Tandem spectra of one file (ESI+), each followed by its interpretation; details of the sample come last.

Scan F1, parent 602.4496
strong (>30%): 89.0606 [C4H9O2+] 133.0866 [C6H13O3+] 323.1606 324.1639
medium (5-30%): 85.1021 [C6H13+] 87.0450 [C4H7O2+] 117.0917 [C6H13O2+] 177.1129 [C8H17O4+] 215.2016 [C13H27O2+] 259.2276 [C15H31O3+] 585.4237 [C29H61O11+ (loss of NH3)]
weak (<5%): 123.0810 127.1487 171.1752 177.0895 207.1000 221.1394 405.2050
Interpretation: Likely formula C29H60O11 ([M+NH4]+, ion C29H64NO11+). Class: Organooxygen compounds. Eluted at 419 s.
Possible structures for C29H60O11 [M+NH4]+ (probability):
CCCCCCCCCOCCOCCOCCOCCOCCOCCOCCOCCOCCOCCO, p=49%
other, p=51%

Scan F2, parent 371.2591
strong (>30%): 79.0551 [C6H7+] 81.0707 [C6H9+] 83.0863 [C6H11+] 91.0550 [C7H7+] 93.0706 [C7H9+] 95.0863 [C7H11+] 105.0705 [C8H9+] 107.0498 [C7H7O+] 107.0862 [C8H11+] 109.1018 [C8H13+] 117.0704 [C9H9+] 119.0861 [C9H11+] 121.1017 [C9H13+] 131.0860 [C10H11+] 133.0653 [C9H9O+] 133.1016 [C10H13+] 145.1016 [C11H13+] 159.1173 [C12H15+]
Interpretation: Composition C24H35O3+; not identified further. Eluted at 419 s.

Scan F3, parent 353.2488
strong (>30%): 79.0552 [C6H7+] 81.0708 [C6H9+] 91.0551 [C7H7+] 93.0708 [C7H9+] 95.0864 [C7H11+] 105.0707 [C8H9+] 107.0863 [C8H11+] 109.1020 [C8H13+] 119.0862 [C9H11+] 121.1019 [C9H13+] 123.0811 [C8H11O+] 131.0862 [C10H11+] 133.1018 [C10H13+] 135.1174 [C10H15+] 145.1018 [C11H13+] 147.1175 [C11H15+] 159.1175 [C12H15+] 353.2480 [C24H33O2+ precursor]
Interpretation: Composition C24H33O2+; not identified further. This ion alone may not settle the call. Eluted at 420 s.

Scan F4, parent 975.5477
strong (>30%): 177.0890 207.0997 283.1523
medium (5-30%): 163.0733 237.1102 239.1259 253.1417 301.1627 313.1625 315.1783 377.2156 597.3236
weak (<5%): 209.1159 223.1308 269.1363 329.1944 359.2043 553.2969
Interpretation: No annotation. Eluted at 421 s.

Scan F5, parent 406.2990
strong (>30%): 120.0815 [C8H10N+] 166.0870 [C9H12NO2+]
medium (5-30%): 81.0708 [C6H9+] 91.0550 [C7H7+] 93.0708 [C7H9+] 95.0864 [C7H11+] 105.0707 [C8H9+] 107.0863 [C8H11+] 109.1019 [C8H13+] 119.0863 [C9H11+] 121.1019 [C9H13+] 133.0652 [C9H9O+] 133.1018 [C10H13+] 135.1174 [C10H15+] 145.1019 [C11H13+] 191.1074 [C12H15O2+] 388.2871 [C24H38NO3+ (loss of H2O)] 406.2979 [C24H40NO4+ precursor]
Interpretation: Likely formula C24H39NO4 ([M+H]+, ion C24H40NO4+). Class: Carboxylic acids and derivatives. Eluted at 422 s.

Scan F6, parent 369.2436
strong (>30%): 79.0551 [C6H7+] 81.0708 [C6H9+] 91.0551 [C7H7+] 93.0707 [C7H9+] 105.0707 [C8H9+] 119.0862 [C9H11+] 129.0705 [C10H9+] 131.0861 [C10H11+] 133.0654 [C9H9O+] 147.0810 [C10H11O+] 161.1331 [C12H17+]
medium (5-30%): 95.0863 [C7H11+] 107.0863 [C8H11+] 117.0706 [C9H9+] 133.1017 [C10H13+] 135.1174 [C10H15+] 145.1017 [C11H13+] 369.2432 [C24H33O3+ precursor]
Interpretation: Composition C24H33O3+; not identified further. This ion alone may not settle the call. Eluted at 423 s.

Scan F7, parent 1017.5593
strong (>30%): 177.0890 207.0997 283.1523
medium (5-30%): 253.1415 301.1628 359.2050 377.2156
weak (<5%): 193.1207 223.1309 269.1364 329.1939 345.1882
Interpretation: No confident match or formula. Eluted at 425 s.

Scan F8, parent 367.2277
strong (>30%): 79.0551 [C6H7+] 81.0708 [C6H9+] 91.0551 [C7H7+] 93.0707 [C7H9+] 95.0863 [C7H11+] 105.0706 [C8H9+] 107.0862 [C8H11+] 109.1019 [C8H13+] 117.0705 [C9H9+] 129.0705 [C10H9+] 131.0861 [C10H11+] 133.0654 [C9H9O+] 133.1017 [C10H13+] 155.0861 [C12H11+] 169.1017 [C13H13+] 183.0812 [C13H11O+] 349.2168 [C24H29O2+ (loss of H2O)] 367.2272 [C24H31O3+ precursor]
Interpretation: Composition C24H31O3+; not identified further. Eluted at 426 s.

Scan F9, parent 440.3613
strong (>30%): 85.1021 [C6H13+] 89.0606 [C4H9O2+] 133.0866 [C6H13O3+] 423.3333 [C22H47O7+ (loss of NH3)]
medium (5-30%): 83.0865 [C6H11+] 141.1643 [C10H21+] 177.0889 177.1129 [C8H17O4+] 207.0998 229.2171 [C14H29O2+] 283.1766 [C12H27O7+]
weak (<5%): 99.1177 [C7H15+] 117.0918 180.1026 [C10H14NO2+] 185.1909 239.1487 273.2438 384.2185
Interpretation: Likely formula C22H46O7 ([M+NH4]+, ion C22H50NO7+). Class: Organooxygen compounds. Eluted at 427 s.
Possible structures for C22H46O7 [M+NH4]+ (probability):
CCCCCCCCCCOCCOCCOCCOCCOCCOCCO, p=45%
CC(C)CCCCCCCOCCOCCOCCOCCOCCOCCO, p=6%
other, p=49%

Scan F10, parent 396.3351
strong (>30%): 85.1021 [C6H13+] 89.0606 [C4H9O2+] 133.0866 [C6H13O3+] 239.1497 [C10H23O6+] 379.3068 [C20H43O6+ (loss of NH3)]
medium (5-30%): 81.0708 [C6H9+] 83.0864 [C6H11+] 95.0864 [C7H11+] 105.0707 [C8H9+] 117.0705 [C9H9+] 123.0811 [C8H11O+] 128.0713 151.0973 [C6H15O4+] 172.0611 177.1129 [C8H17O4+] 229.2174 378.3010
weak (<5%): 140.0711
Interpretation: Composition C20H46NO6+; not identified further. Class: Organooxygen compounds. Eluted at 428 s.

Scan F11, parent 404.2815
strong (>30%): 79.0552 [C6H7+] 81.0708 [C6H9+] 91.0551 [C7H7+] 93.0708 [C7H9+] 105.0707 [C8H9+] 107.0863 [C8H11+] 117.0706 [C9H9+] 119.0862 [C9H11+] 129.0705 [C10H9+] 131.0862 [C10H11+] 133.1018 [C10H13+] 135.1174 [C10H15+] 145.1018 [C11H13+] 149.1331 [C11H17+] 157.1018 [C12H13+] 161.1331 [C12H17+] 173.0968 [C12H13O+] 185.0969 [C13H13O+]
Interpretation: Composition C24H38NO4+; not identified further. Eluted at 428 s.

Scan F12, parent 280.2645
strong (>30%): 81.0708 [C6H9+] 83.0864 [C6H11+] 95.0864 [C7H11+] 97.1020 [C7H13+] 109.1019 [C8H13+] 121.1018 [C9H13+] 123.1174 [C9H15+] 133.1018 [C10H13+] 245.2272 [C18H29+ (loss of H2O + NH3)] 263.2378 [C18H31O+ (loss of NH3)] 280.2644 [C18H34NO+ precursor]
medium (5-30%): 93.0707 [C7H9+] 107.0863 [C8H11+] 119.0862 [C9H11+] 135.1174 [C10H15+] 147.1174 [C11H15+] 149.1331 [C11H17+] 161.1330
Interpretation: Composition C18H34NO+; not identified further. Class: Fatty Acyls. Eluted at 428 s.

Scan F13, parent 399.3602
strong (>30%): 84.0817 [C5H10N+]
medium (5-30%): 130.0869 [C6H12NO2+] 147.1133 [C6H15N2O2+] 336.3269 [C22H42NO+ (loss of CH5NO2)] 399.3596 [C23H47N2O3+ precursor]
weak (<5%): 81.0708 129.1028 130.0663
Interpretation: 5-amino-2-(octadecanoylamino)pentanoic acid, CCCCCCCCCCCCCCCCCC(=O)NC(CCCN)C(=O)O or a close isomer (C23H46N2O3, [M+H]+). Eluted at 429 s.

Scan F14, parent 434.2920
strong (>30%): 79.0551 [C6H7+] 91.0551 [C7H7+] 93.0707 [C7H9+] 105.0707 [C8H9+] 107.0863 [C8H11+] 117.0706 [C9H9+] 129.0705 [C10H9+] 131.0861 [C10H11+] 133.1018 [C10H13+] 143.0861 [C11H11+] 155.0861 [C12H11+] 171.1174 [C13H15+] 183.0812 [C13H11O+] 199.1125 [C14H15O+] 201.0917 [C13H13O2+] 256.1830 [C18H24O+•] 349.2173 [C24H29O2+ (loss of CH11NO3)] 367.2279 [C24H31O3+ (loss of CH9NO2)]
Interpretation: Composition C25H40NO5+; not identified further. Eluted at 429 s.

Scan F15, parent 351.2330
strong (>30%): 81.0708 [C6H9+] 91.0551 [C7H7+] 93.0707 [C7H9+] 105.0707 [C8H9+] 107.0863 [C8H11+] 109.1020 [C8H13+] 129.0706 [C10H9+] 131.0862 [C10H11+] 133.1018 [C10H13+] 147.1175 [C11H15+] 157.1018 [C12H13+] 185.0969 [C13H13O+] 351.2330 [C24H31O2+ precursor]
medium (5-30%): 95.0864 [C7H11+] 107.0499 [C7H7O+] 119.0863 [C9H11+] 145.1017 [C11H13+] 169.1019 [C13H13+]
Interpretation: Composition C24H31O2+; not identified further. Eluted at 429 s.

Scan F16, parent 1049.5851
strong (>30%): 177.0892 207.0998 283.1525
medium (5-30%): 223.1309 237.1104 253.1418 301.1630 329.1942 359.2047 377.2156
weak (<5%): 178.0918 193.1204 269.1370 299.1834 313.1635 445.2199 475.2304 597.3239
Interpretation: Not annotated. Eluted at 430 s.

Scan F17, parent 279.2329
strong (>30%): 81.0708 [C6H9+] 95.0864 [C7H11+] 109.1020 [C8H13+] 127.1124 [C8H15O+] 137.0967 [C9H13O+] 279.2330 [C18H31O2+ precursor]
medium (5-30%): 93.0708 [C7H9+] 107.0863 [C8H11+] 119.0863 [C9H11+] 121.1020 [C9H13+] 123.0812 [C8H11O+] 123.1175 [C9H15+] 135.1175 [C10H15+] 149.1332 [C11H17+] 169.1229 [C10H17O2+] 223.0762 251.0713 261.2223 [C18H29O+ (loss of H2O)]
Interpretation: Composition C18H31O2+; not identified further. Eluted at 431 s.

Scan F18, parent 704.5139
strong (>30%): 89.0606 [C4H9O2+] 133.0866 [C6H13O3+] 409.2363
medium (5-30%): 85.1021 [C6H13+] 87.0449 [C4H7O2+] 117.0918 [C6H13O2+] 177.0892 177.1127 [C8H17O4+] 207.0999 229.2169 [C14H29O2+] 283.1521 318.2412 563.5011
weak (<5%): 99.0816 141.1651 [C10H21+] 221.1398 273.2437 [C16H33O3+] 284.1563
Interpretation: Likely formula C34H70O13 ([M+NH4]+, ion C34H74NO13+). Class: Organooxygen compounds. Eluted at 431 s.
Possible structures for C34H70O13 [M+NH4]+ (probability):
CCCCCCCCCCOCCOCCOCCOCCOCCOCCOCCOCCOCCOCCOCCOCCO, p=53%
other, p=47%

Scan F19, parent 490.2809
strong (>30%): 216.0664 [C12H10NO3+] 258.0770 [C14H12NO4+] 418.2392 [C27H32NO3+ (loss of H8O4)] 454.2605 [C27H36NO5+ (loss of 2 H2O)] 472.2710 [C27H38NO6+ (loss of H2O)]
medium (5-30%): 81.0708 [C6H9+] 95.0864 [C7H11+] 109.1019 [C8H13+] 135.1174 [C10H15+] 189.1644 [C14H21+] 191.1802 [C14H23+] 230.0818 [C13H12NO3+] 242.0820 [C14H12NO3+] 244.0976 [C14H14NO3+] 248.0562 [C12H10NO5+] 276.0869 [C14H14NO5+] 282.1135 436.2498 [C27H34NO4+ (loss of 3 H2O)]
Interpretation: Likely formula C27H39NO7 ([M+H]+, ion C27H40NO7+). Eluted at 432 s.

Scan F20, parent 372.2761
strong (>30%): 106.0507 [C3H8NO3+]
medium (5-30%): 81.0708 [C6H9+] 88.0402 [C3H6NO2+] 95.0864 [C7H11+] 109.1020 [C8H13+] 354.2651 [C20H36NO4+ (loss of H2O)]
weak (<5%): 83.0864 [C6H11+] 93.0707 [C7H9+] 97.1020 [C7H13+] 119.0862 121.1018 [C9H13+] 123.1175 [C9H15+] 133.1018 175.1489 231.2116 308.2595 [C19H34NO2+ (loss of CH2O2 + H2O)] 336.2544 372.2765 [C20H38NO5+ precursor]
Interpretation: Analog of FA 17:1 amide of serine; mass difference +15.9949, +O. That gives C20H37NO5 ([M+H]+). Reads as an extra oxygen (hydroxylated or oxidized form). The scaffold is a hypothesis. Eluted at 432 s.

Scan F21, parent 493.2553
strong (>30%): 176.9931 [C3H7NaO5P+] 195.0038 [C3H9NaO6P+] 299.2591 [C18H35O3+] 493.2551 [C21H43NaO9P+ precursor]
medium (5-30%): 81.0708 [C6H9+] 95.0864 [C7H11+] 109.1020 [C8H13+] 123.0812 [C8H11O+] 177.0890 207.0998 240.2332 269.0408 [C6H15NaO8P+] 283.2752 401.2080 [C18H35NaO6P+ (loss of C3H8O3)] 475.2431
weak (<5%): 83.0864 [C6H11+] 85.1020 [C6H13+] 167.1187
Interpretation: Lipid LPG 15:0 (C21H43O9P, [M+Na]+); chains and positions are not fixed. Eluted at 432 s.

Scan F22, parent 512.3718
strong (>30%): 102.0557 [C4H8NO2+] 115.0873 [C5H11N2O+]
medium (5-30%): 84.0453 [C4H6NO+] 129.0664 [C5H9N2O2+] 268.2643 [C17H34NO+] 286.2750 [C17H36NO2+] 370.2965 [C21H40NO4+] 398.2912 [C22H40NO5+]
weak (<5%): 97.0768 97.1020 116.0713 130.0504 135.0811 226.1195 227.0840 233.2274 251.2374 397.3072
Interpretation: Likely formula C27H49N3O6 ([M+H]+, ion C27H50N3O6+). Eluted at 433 s.
Possible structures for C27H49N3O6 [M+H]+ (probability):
CCCCCCCCCCCCCCC(O)CC(=O)NC(CCC(=O)O)C(=O)N1CCCC1C(N)=O (in silico), p=6%
CCCCCCCCCCCCCCC(O)CC(=O)NC(CCC(=O)O)C(=O)NC1CCCNC1=O (in silico), p=4%
other, p=90%

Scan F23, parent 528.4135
strong (>30%): 89.0606 [C4H9O2+] 133.0866 [C6H13O3+]
medium (5-30%): 85.1022 [C6H13+] 87.0451 [C4H7O2+] 117.0917 [C6H13O2+] 123.0812 [C8H11O+] 177.1129 [C8H17O4+] 229.1562 229.2172 [C14H29O2+] 230.1593 371.2296 [C16H35O9+] 511.3851 [C26H55O9+ (loss of NH3)]
weak (<5%): 95.0864 101.0606 [C5H9O2+] 141.1643 [C10H21+] 185.1909 231.1606 273.2440 [C16H33O3+]
Interpretation: Likely formula C26H54O9 ([M+NH4]+, ion C26H58NO9+). Eluted at 434 s.
Possible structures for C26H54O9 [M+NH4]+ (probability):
CCCCCCCCCCOCCOCCOCCOCCOCCOCCOCCOCCO, p=46%
CC(C)CCCCCCCOCCOCCOCCOCCOCCOCCOCCOCCO, p=5%
other, p=49%

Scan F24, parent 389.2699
strong (>30%): 79.0552 [C6H7+] 81.0709 [C6H9+] 91.0551 [C7H7+] 93.0708 [C7H9+] 95.0864 [C7H11+] 105.0707 [C8H9+] 107.0863 [C8H11+] 131.0862 [C10H11+] 133.1019 [C10H13+] 135.1175 [C10H15+]
medium (5-30%): 107.0500 [C7H7O+] 117.0706 [C9H9+] 119.0862 [C9H11+] 121.1018 [C9H13+] 129.0706 [C10H9+] 145.1018 [C11H13+] 157.1019 [C12H13+] 159.1176 [C12H15+]
Interpretation: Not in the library, but it fragments like Bufalin (CC12CCC(O)CC1CCC1C2CCC2(C)C(c3ccc(=O)oc3)CCC12O) offset by +2.0157 = +H2. Formula C24H36O4, [M+H]+. Most simply two more hydrogens (a reduced form), position undetermined. The scaffold is a hypothesis. Eluted at 435 s.

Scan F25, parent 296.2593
strong (>30%): 81.0700 [C6H9+] 95.0864 [C7H11+] 109.1020 [C8H13+] 121.1019 [C9H13+] 135.1175 [C10H15+] 153.1280 [C10H17O+] 279.2329 [C18H31O2+ (loss of NH3)] 296.2596 [C18H34NO2+ precursor]
medium (5-30%): 83.0856 [C6H11+] 93.0708 [C7H9+] 107.0863 [C8H11+] 123.1175 [C9H15+] 127.1124 [C8H15O+] 141.1280 [C9H17O+] 183.1388 [C11H19O2+] 233.2271 [C17H29+ (loss of CH5NO2)] 243.2116 [C18H27+ (loss of 2 H2O + NH3)] 261.2224 [C18H29O+ (loss of H2O + NH3)]
Interpretation: Composition C18H34NO2+; not identified further. Eluted at 436 s.

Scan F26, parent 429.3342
strong (>30%): 86.0973 [C5H12N+] 132.1025 [C6H14NO2+] 298.2386 [C17H32NO3+]
medium (5-30%): 143.1185 [C7H15N2O+] 189.1241 [C8H17N2O3+] 223.2064 [C15H27O+] 252.2330 [C16H30NO+] 270.2437 [C16H32NO2+]
weak (<5%): 83.0865 95.0864 97.1020 109.1019 121.1020 135.1175 149.1331 171.1133 205.1959 [C15H25+] 280.2278
Interpretation: Likely formula C23H44N2O5 ([M+H]+, ion C23H45N2O5+). Eluted at 439 s.

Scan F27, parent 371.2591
strong (>30%): 79.0551 [C6H7+] 81.0708 [C6H9+] 91.0551 [C7H7+] 93.0707 [C7H9+] 95.0864 [C7H11+] 105.0707 [C8H9+] 107.0863 [C8H11+] 109.1020 [C8H13+] 117.0706 [C9H9+] 119.0862 [C9H11+] 121.1018 [C9H13+] 131.0861 [C10H11+] 133.0654 [C9H9O+] 133.1018 [C10H13+] 145.1017 [C11H13+] 159.1174 [C12H15+] 161.1330 [C12H17+] 353.2488 [C24H33O2+ (loss of H2O)]
Interpretation: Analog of Bufalin (CC12CCC(O)CC1CCC1C2CCC2(C)C(c3ccc(=O)oc3)CCC12O); mass difference -15.9949, -O. So [M+H]+ of C24H34O3. Reads as one oxygen fewer (a deoxy form). Treat the relationship as a lead only. Eluted at 441 s.

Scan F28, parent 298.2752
strong (>30%): 81.0707 [C6H9+] 83.0864 [C6H11+] 95.0863 [C7H11+] 97.1020 [C7H13+] 109.1019 [C8H13+] 123.1174 [C9H15+] 155.1435 [C10H19O+] 245.2271 [C18H29+ (loss of 2 H2O + NH3)] 263.2377 [C18H31O+ (loss of H2O + NH3)]
medium (5-30%): 85.1020 [C6H13+] 107.0863 [C8H11+] 111.1175 [C8H15+] 119.0862 [C9H11+] 121.1018 [C9H13+] 133.1017 [C10H13+] 147.1173 [C11H15+] 161.1330 [C12H17+] 298.2749 [C18H36NO2+ precursor]
Interpretation: Composition C18H36NO2+; not identified further. Eluted at 444 s.

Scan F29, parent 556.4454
strong (>30%): 115.1125 [C7H15O+] 117.0918 [C6H13O2+] 173.1544 [C10H21O2+]
medium (5-30%): 89.0607 [C4H9O2+] 101.0969 [C6H13O+] 133.0866 [C6H13O3+] 175.1336 [C9H19O3+] 177.1128 [C8H17O4+] 217.1192 231.1963 [C13H27O3+] 371.2289 [C16H35O9+]
weak (<5%): 85.1022 97.1021 [C7H13+] 173.1185 201.1494 227.2015 [C14H27O2+] 228.2053 233.1756
Interpretation: Likely formula C28H58O9 ([M+NH4]+, ion C28H62NO9+). Class: Organooxygen compounds. Eluted at 446 s.
Possible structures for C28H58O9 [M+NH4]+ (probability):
CCCCOCC(C)OCC(C)OCC(C)OCC(C)OCC(C)OCC(C)OCC(C)OCC(C)O, p=26%
CCCCOC(C)COC(C)COC(C)COC(C)COC(C)COC(C)COC(C)COC(C)CO, p=6%
other, p=68%

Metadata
Organisms in the study include: Epicoccum, Bacillus
Acquired on: Q Exactive
Study design: Crude extracts of fungal and bacterial strains isolated from citrus trees under high citrus greening (HLB) pressure were profiled by LC-MS. All strains inhibited Liberibacter crescens in vitro. The design has no replicated comparison groups.
Preparation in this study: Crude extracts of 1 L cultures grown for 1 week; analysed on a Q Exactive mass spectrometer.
Sample: time: 1 week; material: crude extract of culture
Study: Florida Citrus Strains crude extracts - 02212020
Accession: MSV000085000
